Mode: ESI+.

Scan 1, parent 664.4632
57.0701 455 "C4H9+" / 87.0440 215 "C4H7O2+" / 89.0596 1000 "C4H9O2+" / 121.0647 169 "C8H9O+" / 130.0862 62 /
131.0702 100 "C6H11O3+" / 133.0858 701 "C6H13O3+" / 147.0804 119 "C10H11O+" / 149.0960 56 "C10H13O+" / 165.0908 129 "C10H13O2+" /
175.0966 62 "C8H15O4+" / 177.1121 236 "C8H17O4+" / 184.0733 120 "C9H12O4+•" / 191.1068 43 "C12H15O2+" / 209.1169 52 "C12H17O3+" /
221.1379 46 "C10H21O5+" / 233.1898 264 "C16H25O+" / 277.2159 351 "C18H29O2+" / 321.2424 69 "C20H33O3+" / 535.3112 47 "C26H47O11+" /
647.4360 148 "C34H63O11+ loss of NH3" / 664.4693 141 "precursor"
ID: Composition C34H66NO11+; not identified further. Likely class: Benzene and substituted derivatives. Retention time: 6.6 min.

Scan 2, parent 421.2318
141.0884 15 "C6H14NaO2+" / 146.9816 315 "C2H5NaO4P+" / 203.0442 59 "C6H13NaO4P+" / 221.0546 107 "C6H15NaO5P+" / 321.1432 275 "C12H27NaO6P+" /
322.1466 21 / 421.2319 1000 "precursor"
ID: Composition C18H39NaO7P+; not identified further. Likely class: Organic phosphoric acids and derivatives. Retention time: 6.7 min.

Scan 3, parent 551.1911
105.0334 152 "C7H5O+" / 149.0596 1000 "C9H9O2+" / 150.0629 47 / 193.0859 157 "C11H13O3+"
ID: Composition C30H31O10+; not identified further. Retention time: 6.7 min.

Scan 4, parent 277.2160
67.0543 207 "C5H7+" / 69.0699 121 "C5H9+" / 71.0855 451 "C5H11+" / 79.0542 260 "C6H7+" / 81.0699 363 "C6H9+" /
91.0541 127 "C7H7+" / 93.0698 574 "C7H9+" / 95.0854 306 "C7H11+" / 99.0804 313 "C6H11O+" / 105.0699 145 "C8H9+" /
107.0855 413 "C8H11+" / 109.1010 105 "C8H13+" / 119.0853 124 "C9H11+" / 121.1011 472 "C9H13+" / 133.1012 143 "C10H13+" /
135.1167 630 "C10H15+" / 149.1324 169 "C11H17+" / 151.1115 124 "C10H15O+" / 161.1324 115 "C12H17+" / 179.1429 584 "C12H19O+ loss of C6H10O" /
235.1690 242 "C15H23O2+ loss of C3H6" / 277.2159 1000 "precursor"
ID: Composition C18H29O2+; not identified further. May be an in-source fragment. Retention time: 6.7 min.

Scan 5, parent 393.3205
57.0701 312 "C4H9+" / 71.0855 289 "C5H11+" / 73.0647 37 / 85.1011 245 "C6H13+" / 89.0596 1000 /
97.1011 32 / 107.0703 37 / 130.0862 67 / 133.0858 461 / 149.0232 89 /
150.0264 57 / 151.0963 39 / 177.1120 82 / 195.1226 41 "C8H19O5+" / 227.2003 141 /
239.1487 124 "C10H23O6+"
ID: Composition C21H45O6+; not identified further. Retention time: 6.9 min.

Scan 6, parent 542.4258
57.0701 295 "C4H9+" / 59.0493 35 / 71.0855 318 "C5H11+" / 73.0647 60 "C4H9O+" / 85.1011 324 "C6H13+" /
87.0440 56 "C4H7O2+" / 89.0596 1000 "C4H9O2+" / 97.1012 33 / 99.1167 52 "C7H15+" / 117.0909 51 "C6H13O2+" /
130.0862 63 / 133.0858 595 "C6H13O3+" / 177.1119 212 "C8H17O4+" / 221.1381 41 "C10H21O5+" / 243.2316 76 "C15H31O2+" /
287.2577 40 "C17H35O3+" / 327.2009 68 "C14H31O8+" / 371.2268 56 "C16H35O9+" / 525.3993 109 "C27H57O9+ loss of NH3" / 542.4313 32 "precursor"
ID: Composition C27H60NO9+; not identified further. Retention time: 6.9 min.

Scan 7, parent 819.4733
146.9816 153 / 203.0442 35 / 221.0546 56 "C6H15NaO5P+" / 321.1431 185 "C12H27NaO6P+" / 421.2319 1000 "C18H39NaO7P+" /
422.2354 106
ID: Composition C36H78NaO14P2+; not identified further. Retention time: 6.8 min.

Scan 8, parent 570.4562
57.0701 488 "C4H9+" / 59.0493 44 "C3H7O+" / 69.0699 58 "C5H9+" / 71.0855 493 "C5H11+" / 73.0647 48 "C4H9O+" /
83.0855 46 "C6H11+" / 85.1011 375 "C6H13+" / 87.0440 108 "C4H7O2+" / 89.0596 1000 "C4H9O2+" / 99.1168 69 "C7H15+" /
111.1166 52 "C8H15+" / 113.1323 43 "C8H17+" / 117.0910 57 "C6H13O2+" / 130.0862 60 / 133.0858 733 "C6H13O3+" /
177.1120 283 "C8H17O4+" / 221.1380 59 "C10H21O5+" / 227.2002 112 "C14H27O2+" / 315.2892 53 / 371.2271 134 "C16H35O9+" /
553.4318 226 "C29H61O9+ loss of NH3" / 570.4564 74 "precursor"
ID: Composition C29H64NO9+; not identified further. Retention time: 7.1 min.

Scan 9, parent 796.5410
57.0701 456 "C4H9+" / 87.0440 298 "C4H7O2+" / 89.0596 1000 "C4H9O2+" / 121.0646 138 "C8H9O+" / 130.0861 61 /
131.0702 123 "C6H11O3+" / 133.0858 674 "C6H13O3+" / 147.0803 102 "C10H11O+" / 149.0958 60 "C10H13O+" / 165.0909 76 "C10H13O2+" /
175.0966 82 "C8H15O4+" / 177.1121 231 "C8H17O4+" / 191.1066 39 / 211.1329 33 / 221.1372 35 /
233.1896 248 "C16H25O+" / 259.2053 39 / 277.2158 297 "C18H29O2+" / 278.2190 33 / 321.2413 60 "C20H33O3+" /
779.5164 56 "C40H75O14+ loss of NH3" / 796.5467 113 "precursor"
ID: Likely formula C40H74O14 ([M+NH4]+, ion C40H78NO14+). Retention time: 6.6 min.
Possible structures for C40H74O14 [M+NH4]+ (probability): Triton X-100.13, CC(C)(C)CC(C)(C)c1ccc(OCCOCCOCCOCCOCCOCCOCCOCCOCCOCCOCCOCCOCCO)cc1: 0.48 | CCCCCCCCc1ccc(OCCOCCOCCOCCOCCOCCOCCOCCOCCOCCOCCOCCOCCO)cc1: 0.15 | something else: 0.37

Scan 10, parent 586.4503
57.0338 51 "C3H5O+" / 57.0701 666 "C4H9+" / 59.0494 417 "C3H7O+" / 71.0855 977 "C5H11+" / 73.0283 60 "C3H5O2+" /
73.0646 65 "C4H9O+" / 83.0853 47 "C6H11+" / 85.1012 188 "C6H13+" / 87.0439 192 "C4H7O2+" / 89.0596 1000 "C4H9O2+" /
93.0698 50 "C7H9+" / 97.1009 77 "C7H13+" / 103.0753 51 "C5H11O2+" / 117.0911 156 "C6H13O2+" / 130.0864 64 /
133.0859 592 "C6H13O3+" / 171.1743 131 "C11H23O+" / 177.1121 258 "C8H17O4+" / 227.1278 68 "C12H19O4+" / 229.2159 189 "C14H29O2+" /
283.1755 76 "C12H27O7+" / 569.4246 49 "C29H61O10+ loss of NH3"
ID: Composition C29H64NO10+; not identified further. Likely class: Organooxygen compounds. Retention time: 6.8 min.

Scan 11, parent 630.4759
57.0701 645 "C4H9+" / 59.0494 450 "C3H7O+" / 69.0699 55 "C5H9+" / 71.0855 1000 "C5H11+" / 81.0697 60 "C6H9+" /
83.0855 51 "C6H11+" / 85.1011 112 "C6H13+" / 87.0440 128 "C4H7O2+" / 89.0596 771 "C4H9O2+" / 95.0854 67 "C7H11+" /
97.1012 67 "C7H13+" / 107.0854 80 "C8H11+" / 109.1010 55 "C8H13+" / 113.1324 54 "C8H17+" / 117.0908 150 "C6H13O2+" /
125.0965 54 "C8H13O+" / 133.0858 509 "C6H13O3+" / 171.1742 155 "C11H23O+" / 177.1121 183 "C8H17O4+" / 229.2160 258 "C14H29O2+" /
327.2007 88 "C14H31O8+" / 612.3920 60
ID: Likely formula C31H64O11 ([M+NH4]+, ion C31H68NO11+). Retention time: 6.8 min.
Possible structures for C31H64O11 [M+NH4]+ (probability): CCCCCCCCOCC(C)OCC(C)OCC(C)OCCOCCOCCOCCOCCOCCOCCO (in silico): 0.15 | CCCCCCCCCCCOCCOCCOCCOCCOCCOCCOCCOCCOCCOCCO: 0.03 | something else: 0.82

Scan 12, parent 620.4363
57.0701 484 "C4H9+" / 59.0494 72 "C3H7O+" / 87.0440 178 "C4H7O2+" / 89.0596 1000 "C4H9O2+" / 121.0647 189 "C8H9O+" /
130.0862 51 / 131.0702 80 "C6H11O3+" / 133.0858 720 "C6H13O3+" / 147.0803 114 "C10H11O+" / 149.0958 49 "C10H13O+" /
165.0909 148 "C10H13O2+" / 175.0964 48 "C8H15O4+" / 177.1122 227 "C8H17O4+" / 209.1169 70 "C12H17O3+" / 233.1898 229 "C16H25O+" /
277.2159 357 "C18H29O2+" / 278.2192 46 / 321.2417 79 "C20H33O3+" / 491.2851 93 "C24H43O10+" / 603.4100 226 "C32H59O10+ loss of NH3" /
604.4142 42 / 620.4441 138
ID: Composition C32H62NO10+; not identified further. Retention time: 6.7 min.

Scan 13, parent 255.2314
55.0545 325 "C4H7+" / 57.0701 1000 "C4H9+" / 69.0699 919 "C5H9+" / 71.0855 780 "C5H11+" / 81.0698 597 "C6H9+" /
83.0854 864 "C6H11+" / 85.1011 399 "C6H13+" / 93.0698 320 "C7H9+" / 95.0854 675 "C7H11+" / 97.0648 367 "C6H9O+" /
97.1011 705 "C7H13+" / 107.0853 388 "C8H11+" / 109.1011 438 "C8H13+" / 121.1011 505 "C9H13+" / 123.1168 350 "C9H15+" /
125.0959 336 "C8H13O+" / 135.1167 624 "C10H15+" / 139.1116 322 "C9H15O+" / 149.1324 615 / 163.1479 308 /
219.2104 782 "C16H27+ loss of 2 H2O" / 237.2209 496 "C16H29O+ loss of H2O"
ID: Composition C16H31O2+; not identified further. Retention time: 6.8 min.

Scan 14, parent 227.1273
55.0545 47 "C4H7+" / 67.0542 43 "C5H7+" / 81.0698 58 "C6H9+" / 83.0854 91 "C6H11+" / 89.0596 293 "C4H9O2+" /
91.0541 68 "C7H7+" / 93.0698 292 "C7H9+" / 95.0491 62 "C6H7O+" / 95.0854 102 "C7H11+" / 97.1012 63 "C7H13+" /
100.1120 726 / 107.0853 39 / 109.1011 93 "C8H13+" / 121.0647 1000 "C8H9O+" / 122.0680 41 /
125.0961 59 "C8H13O+" / 133.0857 42 "C6H13O3+ loss of C6H6O" / 163.9647 58 / 165.0908 153 "C10H13O2+ loss of C2H6O2" / 175.1480 45 /
209.1655 192 / 227.1273 132 "precursor"
ID: Composition C12H19O4+; not identified further. May be an in-source fragment. Retention time: 7.1 min.

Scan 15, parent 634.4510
57.0701 157 "C4H9+ (*CCCC)" / 71.0855 360 "C5H11+ (*CCCCC)" / 85.1011 231 "C6H13+ (*CCCCCC)" / 87.0440 166 "C4H7O2+" / 89.0596 1000 "C4H9O2+ (*CCOCCO)" /
121.0647 146 "C8H9O+" / 131.0701 83 "C6H11O3+" / 133.0858 690 "C6H13O3+ (*CCOCCOCCO)" / 147.0803 82 "C10H11O+" / 149.0960 37 "C10H13O+" /
165.0908 115 "C10H13O2+" / 175.0965 42 "C8H15O4+" / 177.1120 232 "C8H17O4+ (*CCOCCOCCOCCO)" / 209.1169 48 "C12H17O3+" / 221.1378 45 "C10H21O5+ (*CCOCCOCCOCCOCCO)" /
247.2053 214 "C17H27O+ (*CCOc1ccc(CCCCCCCCC)cc1)" / 291.2315 305 "C19H31O2+ (*CCOCCOc1ccc(CCCCCCCCC)cc1)" / 335.2577 75 "C21H35O3+ (*CCOCCOCCOc1ccc(CCCCCCCCC)cc1)" / 491.2851 60 "C24H43O10+ (*c1ccc(OCCOCCOCCOCCOCCOCCOCCOCCOCCO)cc1)" / 617.4250 160 "C33H61O10+ loss of NH3" /
618.4276 39 / 634.4515 90 "precursor"
ID: C33H60O10, seen as [M+NH4]+. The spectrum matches Nonoxynol-9, CCCCCCCCCc1ccc(OCCOCCOCCOCCOCCOCCOCCOCCOCCO)cc1 (MSI level 2). Retention time: 7.1 min.

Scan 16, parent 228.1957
55.0545 121 "C4H7+" / 67.0543 165 "C5H7+" / 69.0699 120 "C5H9+" / 81.0698 208 "C6H9+" / 83.0854 284 "C6H11+" /
93.0696 68 "C7H9+" / 95.0854 501 "C7H11+" / 97.1011 156 "C7H13+" / 100.1120 1000 "C6H14N+" / 101.1152 125 /
107.0855 66 "C8H11+" / 109.1011 455 "C8H13+" / 119.0854 97 "C9H11+" / 123.0804 68 "C8H11O+" / 133.1009 121 "C10H13+ loss of C3H13NO2" /
147.1168 69 "C11H15+ loss of C2H11NO2" / 151.1117 66 "C10H15O+ loss of C3H11NO" / 163.9648 110 / 175.1479 310 "C13H19+ loss of 2 H2O + NH3" / 186.9809 76 /
193.1584 156 "C13H21O+ loss of H2O + NH3" / 209.1658 223
ID: Composition C13H26NO2+; not identified further. Retention time: 6.6 min.

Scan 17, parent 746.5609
57.0701 431 "C4H9+" / 69.0699 58 "C5H9+" / 71.0855 426 "C5H11+" / 73.0647 79 "C4H9O+" / 83.0854 41 "C6H11+" /
85.1011 311 "C6H13+" / 87.0440 130 "C4H7O2+" / 89.0596 1000 "C4H9O2+" / 97.1011 51 "C7H13+" / 99.1167 45 "C7H15+" /
111.1167 41 "C8H15+" / 113.1323 38 / 117.0908 106 "C6H13O2+" / 130.0862 59 / 131.0702 43 "C6H11O3+" /
133.0858 668 "C6H13O3+" / 177.1120 243 "C8H17O4+" / 221.1381 54 "C10H21O5+" / 227.1275 32 / 315.2887 42 "C19H39O3+" /
729.5336 44 "C37H77O13+ loss of NH3" / 746.5616 62 "precursor"
ID: Likely formula C37H76O13 ([M+NH4]+, ion C37H80NO13+). Retention time: 7.1 min.
Possible structures for C37H76O13 [M+NH4]+ (probability): CCCCCCCCCCCCCOCCOCCOCCOCCOCCOCCOCCOCCOCCOCCOCCOCCO: 0.30 | CC(C)CCCCCCCCCCOCCOCCOCCOCCOCCOCCOCCOCCOCCOCCOCCOCCO: 0.06 | something else: 0.64

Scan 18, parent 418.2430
57.0701 82 "C4H9+" / 71.0856 35 / 89.0596 33 / 123.0074 64 / 141.0181 415 "C6H5O4+" /
159.0286 426 "C6H7O5+" / 169.0129 408 "C7H5O5+" / 187.0236 1000 "C7H7O6+" / 188.0271 43 / 215.0184 508 "C8H7O7+" /
225.0754 60 "C11H13O5+" / 243.0862 132 "C11H15O6+" / 256.0452 32 / 271.0810 441 / 272.0847 34 /
299.1487 110 "C15H23O6+" / 401.2166 30
ID: Likely formula C20H32O8 ([M+NH4]+, ion C20H36NO8+). Retention time: 7.0 min.

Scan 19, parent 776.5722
57.0701 682 "C4H9+" / 59.0493 286 "C3H7O+" / 71.0855 848 "C5H11+" / 83.0854 53 "C6H11+" / 85.1011 872 "C6H13+" /
87.0440 187 "C4H7O2+" / 89.0596 1000 "C4H9O2+" / 97.1011 53 "C7H13+" / 99.1168 107 "C7H15+" / 117.0909 94 "C6H13O2+" /
130.0860 74 / 131.0703 68 "C6H11O3+" / 133.0858 774 "C6H13O3+" / 141.1636 74 "C10H21+" / 175.0967 60 "C8H15O4+" /
177.1119 270 "C8H17O4+" / 199.2056 108 "C13H27O+" / 221.1377 52 "C10H21O5+" / 227.1270 40 "C12H19O4+" / 257.2473 73 "C16H33O2+" /
503.3036 97 / 776.5735 68 "precursor"
ID: Likely formula C38H78O14 ([M+NH4]+, ion C38H82NO14+). Retention time: 7.1 min.
Possible structures for C38H78O14 [M+NH4]+ (probability): CCCCCCCCCCCCOCCOCCOCCOCCOCCOCCOCCOCCOCCOCCOCCOCCOCCO: 0.47 | something else: 0.53

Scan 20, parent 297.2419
57.0701 306 "C4H9+" / 67.0543 530 "C5H7+" / 69.0699 604 "C5H9+" / 81.0698 910 "C6H9+" / 83.0854 663 "C6H11+" /
93.0698 559 "C7H9+" / 95.0855 1000 "C7H11+" / 97.1012 337 "C7H13+" / 107.0854 561 "C8H11+" / 109.1011 566 "C8H13+" /
121.1011 989 "C9H13+" / 123.1167 278 "C9H15+" / 135.1167 806 "C10H15+" / 149.1323 385 "C11H17+" / 153.1273 320 "C10H17O+" /
167.1429 359 "C11H19O+" / 183.1378 735 "C11H19O2+" / 233.2261 908 "C17H29+ loss of CH2O2 + H2O" / 243.2104 292 "C18H27+ loss of 3 H2O" / 251.2365 312 "C17H31O+ loss of CH2O2" /
261.2210 395 "C18H29O+ loss of 2 H2O" / 279.2316 651 "C18H31O2+ loss of H2O"
ID: Composition C18H33O3+; not identified further. Retention time: 7.2 min.

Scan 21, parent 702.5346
57.0701 422 "C4H9+" / 69.0699 54 "C5H9+" / 71.0855 440 "C5H11+" / 73.0648 67 "C4H9O+" / 83.0855 45 "C6H11+" /
85.1011 322 "C6H13+" / 87.0440 110 "C4H7O2+" / 89.0596 1000 "C4H9O2+" / 97.1012 48 "C7H13+" / 99.1167 51 "C7H15+" /
111.1167 40 "C8H15+" / 113.1324 41 "C8H17+" / 117.0909 93 "C6H13O2+" / 130.0862 65 / 131.0702 38 /
133.0858 677 "C6H13O3+" / 177.1120 244 "C8H17O4+" / 221.1380 57 "C10H21O5+" / 271.2627 31 / 315.2889 40 "C19H39O3+" /
685.5087 74 "C35H73O12+ loss of NH3" / 702.5338 74 "precursor"
ID: Likely formula C35H72O12 ([M+NH4]+, ion C35H76NO12+). Retention time: 7.1 min.
Possible structures for C35H72O12 [M+NH4]+ (probability): CCCCCCCCCCCCCOCCOCCOCCOCCOCCOCCOCCOCCOCCOCCOCCO: 0.30 | CC(C)CCCCCCCCCCOCCOCCOCCOCCOCCOCCOCCOCCOCCOCCOCCO: 0.08 | something else: 0.62

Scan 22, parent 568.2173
105.0334 117 "C7H5O+" / 149.0596 1000 "C9H9O2+" / 150.0629 43 / 193.0858 265 "C11H13O3+"
ID: Likely formula C30H30O10 ([M+NH4]+, ion C30H34NO10+). Retention time: 6.6 min.
Possible structures for C30H30O10 [M+NH4]+ (probability): O=C(OCCOCCOC(=O)c1ccccc1C(=O)OCCOCCOC(=O)c1ccccc1)c1ccccc1 (in silico): 0.19 | something else: 0.81

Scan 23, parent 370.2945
57.0701 225 "C4H9+" / 71.0855 497 "C5H11+" / 73.0284 34 / 85.1011 316 "C6H13+" / 89.0596 348 /
93.0698 61 "C7H9+" / 121.0647 603 "C8H9O+" / 133.0858 186 / 139.0753 70 "C8H11O2+" / 147.0805 31 /
165.0909 490 "C10H13O2+" / 209.1167 35 / 227.1275 1000 "C12H19O4+" / 228.1311 78
ID: Likely formula C21H36O4 ([M+NH4]+, ion C21H40NO4+). Retention time: 7.1 min.
Possible structures for C21H36O4 [M+NH4]+ (probability): CCCCCCC(C)(C)c1ccc(OCCOCCOCCO)cc1: 0.30 | something else: 0.70

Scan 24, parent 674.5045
57.0701 743 "C4H9+" / 59.0494 424 "C3H7O+" / 69.0699 40 / 71.0855 1000 "C5H11+" / 81.0698 39 /
85.1011 73 "C6H13+" / 87.0440 101 "C4H7O2+" / 89.0596 597 "C4H9O2+" / 95.0854 42 "C7H11+" / 97.1010 46 "C7H13+" /
107.0853 53 "C8H11+" / 109.1010 41 "C8H13+" / 113.1324 52 "C8H17+" / 117.0910 132 "C6H13O2+" / 125.0957 42 "C8H13O+" /
130.0863 44 / 133.0858 401 "C6H13O3+" / 171.1741 137 "C11H23O+" / 177.1119 166 "C8H17O4+" / 229.2160 210 "C14H29O2+" /
371.2267 86 "C16H35O9+" / 674.4974 46 "precursor"
ID: Likely formula C33H68O12 ([M+NH4]+, ion C33H72NO12+). Retention time: 6.7 min.
Possible structures for C33H68O12 [M+NH4]+ (probability): CCCCCCCCOCC(C)OCC(C)OCC(C)OCCOCCOCCOCCOCCOCCOCCOCCO (in silico): 0.21 | CCCCCCCCCCCOCCOCCOCCOCCOCCOCCOCCOCCOCCOCCOCCO: 0.04 | something else: 0.75

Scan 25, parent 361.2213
57.0701 31 "C4H9+ (*CCCC)" / 105.0334 57 / 129.0181 1000 "C5H5O4+" / 139.0025 30 / 157.0130 81 "C6H5O5+" /
163.0751 166 / 164.0784 30 / 185.0807 595 "C9H13O4+" / 186.0842 32 / 259.1537 39
ID: Level 2: Tributyl citrate | C18H32O7 | [M+H]+ | CCCCOC(=O)CC(O)(CC(=O)OCCCC)C(=O)OCCCC Isomers are not excluded. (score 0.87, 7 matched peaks). Retention time: 7.0 min.

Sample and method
Source given for the study: built environment
Instrument: Q Exactive
Extract: 50% ethanol
Material: cloth surface swab
Surface location: floor_addIfOfficeOrLab
Setting: office building
Method: C18 positive ESI Q Exactive Plus
Data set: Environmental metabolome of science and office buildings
Tags: built environment
